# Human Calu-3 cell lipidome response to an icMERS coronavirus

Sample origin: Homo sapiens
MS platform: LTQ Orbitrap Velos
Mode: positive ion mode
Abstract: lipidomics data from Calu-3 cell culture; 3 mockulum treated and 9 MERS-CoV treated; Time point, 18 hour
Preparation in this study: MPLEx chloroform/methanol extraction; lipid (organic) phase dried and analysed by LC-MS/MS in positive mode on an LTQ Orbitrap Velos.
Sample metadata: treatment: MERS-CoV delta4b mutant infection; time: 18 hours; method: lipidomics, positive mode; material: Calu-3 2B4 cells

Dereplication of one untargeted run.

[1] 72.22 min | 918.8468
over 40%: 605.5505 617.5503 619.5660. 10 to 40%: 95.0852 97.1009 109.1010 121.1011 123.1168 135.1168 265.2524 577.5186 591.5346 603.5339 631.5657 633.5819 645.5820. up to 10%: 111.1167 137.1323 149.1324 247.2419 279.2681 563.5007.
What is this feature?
Level 3: TG 55:2 | C58H108O6 | [M+NH4]+. Only the total of carbons and double bonds is known.
Peaks:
645.5820 = C42H77O4+
633.5819 = C41H77O4+
631.5657 = C41H75O4+
619.5660 = C40H75O4+
617.5503 = C40H73O4+
605.5505 = C39H73O4+
603.5339 = C39H71O4+
591.5346 = C38H71O4+
577.5186 = C37H69O4+
563.5007 = C36H67O4+
279.2681 = C19H35O+
265.2524 = C18H33O+
247.2419 = C18H31+
149.1324 = C11H17+
137.1323 = C10H17+
135.1168 = C10H15+
123.1168 = C9H15+
121.1011 = C9H13+
111.1167 = C8H15+
109.1010 = C8H13+
97.1009 = C7H13+
95.0852 = C7H11+

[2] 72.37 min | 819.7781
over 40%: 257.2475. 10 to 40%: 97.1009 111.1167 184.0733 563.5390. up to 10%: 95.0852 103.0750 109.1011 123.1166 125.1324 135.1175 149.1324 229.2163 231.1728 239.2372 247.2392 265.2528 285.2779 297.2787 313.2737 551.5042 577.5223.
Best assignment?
Ion C53H103O5+, likely [M+H]+ of C53H102O5; structure open. Class: Glycerolipids.
Peaks:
563.5390 = C37H71O3+
551.5042 = C35H67O4+
313.2737 = C19H37O3+
265.2528 = C18H33O+
257.2475 = C16H33O2+
229.2163 = C14H29O2+
184.0733 = C9H12O4+•
125.1324 = C9H17+
123.1166 = C9H15+
111.1167 = C8H15+
109.1011 = C8H13+
103.0750 = C5H11O2+
97.1009 = C7H13+
95.0852 = C7H11+

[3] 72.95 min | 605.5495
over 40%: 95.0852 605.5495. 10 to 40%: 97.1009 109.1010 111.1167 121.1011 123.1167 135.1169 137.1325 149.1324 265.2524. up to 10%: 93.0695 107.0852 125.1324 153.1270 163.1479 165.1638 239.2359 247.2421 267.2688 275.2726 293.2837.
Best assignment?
Ion C39H73O4+, likely [M+H-H2O]+ of C39H74O5; structure open. Class: Glycerolipids.
Peaks:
605.5495 = precursor
293.2837 = C20H37O+
275.2726 = C20H35+
267.2688 = C18H35O+
265.2524 = C18H33O+
247.2421 = C18H31+
239.2359 = C16H31O+
165.1638 = C12H21+
163.1479 = C12H19+
153.1270 = C10H17O+
149.1324 = C11H17+
137.1325 = C10H17+
135.1169 = C10H15+
125.1324 = C9H17+
123.1167 = C9H15+
121.1011 = C9H13+
111.1167 = C8H15+
109.1010 = C8H13+
107.0852 = C8H11+
97.1009 = C7H13+
95.0852 = C7H11+
93.0695 = C7H9+

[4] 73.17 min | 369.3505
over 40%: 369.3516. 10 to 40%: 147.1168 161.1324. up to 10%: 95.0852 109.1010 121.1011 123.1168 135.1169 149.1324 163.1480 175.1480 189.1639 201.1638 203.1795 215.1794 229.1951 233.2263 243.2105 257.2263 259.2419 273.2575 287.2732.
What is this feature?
Ion formula C27H45+; adduct and structure open. Class: Steroids and steroid derivatives.
Peaks:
369.3516 = precursor
287.2732 = C21H35+ (C6H10 lost)
273.2575 = C20H33+ (C7H12 lost)
259.2419 = C19H31+
257.2263 = C19H29+
243.2105 = C18H27+
233.2263 = C17H29+
229.1951 = C17H25+
215.1794 = C16H23+
203.1795 = C15H23+
201.1638 = C15H21+
189.1639 = C14H21+
175.1480 = C13H19+
163.1480 = C12H19+
161.1324 = C12H17+
149.1324 = C11H17+
147.1168 = C11H15+
135.1169 = C10H15+
123.1168 = C9H15+
121.1011 = C9H13+
109.1010 = C8H13+
95.0852 = C7H11+

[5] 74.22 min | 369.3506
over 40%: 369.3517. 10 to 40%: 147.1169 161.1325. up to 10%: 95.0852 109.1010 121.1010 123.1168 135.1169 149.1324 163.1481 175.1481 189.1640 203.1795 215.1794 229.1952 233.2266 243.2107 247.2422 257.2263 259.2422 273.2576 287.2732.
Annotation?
Ion formula C27H45+; adduct and structure open. Class: Steroids and steroid derivatives.
Peaks:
369.3517 = precursor
287.2732 = C21H35+ (C6H10 lost)
273.2576 = C20H33+ (C7H12 lost)
259.2422 = C19H31+
257.2263 = C19H29+
247.2422 = C18H31+
243.2107 = C18H27+
233.2266 = C17H29+
229.1952 = C17H25+
215.1794 = C16H23+
203.1795 = C15H23+
189.1640 = C14H21+
175.1481 = C13H19+
163.1481 = C12H19+
161.1325 = C12H17+
149.1324 = C11H17+
147.1169 = C11H15+
135.1169 = C10H15+
123.1168 = C9H15+
121.1010 = C9H13+
109.1010 = C8H13+
95.0852 = C7H11+

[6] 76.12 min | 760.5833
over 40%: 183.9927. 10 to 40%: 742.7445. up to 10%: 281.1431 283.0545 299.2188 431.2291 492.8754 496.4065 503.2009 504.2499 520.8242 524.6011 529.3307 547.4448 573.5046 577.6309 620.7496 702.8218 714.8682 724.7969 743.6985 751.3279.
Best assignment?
Ion formula C42H83NO8P+; adduct and structure open. Class: Glycerophospholipids.
Peaks:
183.9927 = C7H5O4P+•
